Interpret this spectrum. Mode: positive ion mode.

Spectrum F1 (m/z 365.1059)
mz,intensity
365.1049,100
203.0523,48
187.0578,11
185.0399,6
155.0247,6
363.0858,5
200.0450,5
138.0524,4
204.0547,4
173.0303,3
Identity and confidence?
The ion is C12H22NaO11+. (p = 0.99). RT 0.2 min.
Peak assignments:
  m/z 173.0303 C3H9O8+
  m/z 187.0578 C6H12NaO5+
  m/z 203.0523 C6H12NaO6+
  m/z 365.1049 C12H22NaO11+ precursor

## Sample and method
Sample origin: Homo sapiens
MS platform: maXis
Clinical group: preterm infant
Method: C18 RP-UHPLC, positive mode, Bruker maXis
Material: infant stool
Data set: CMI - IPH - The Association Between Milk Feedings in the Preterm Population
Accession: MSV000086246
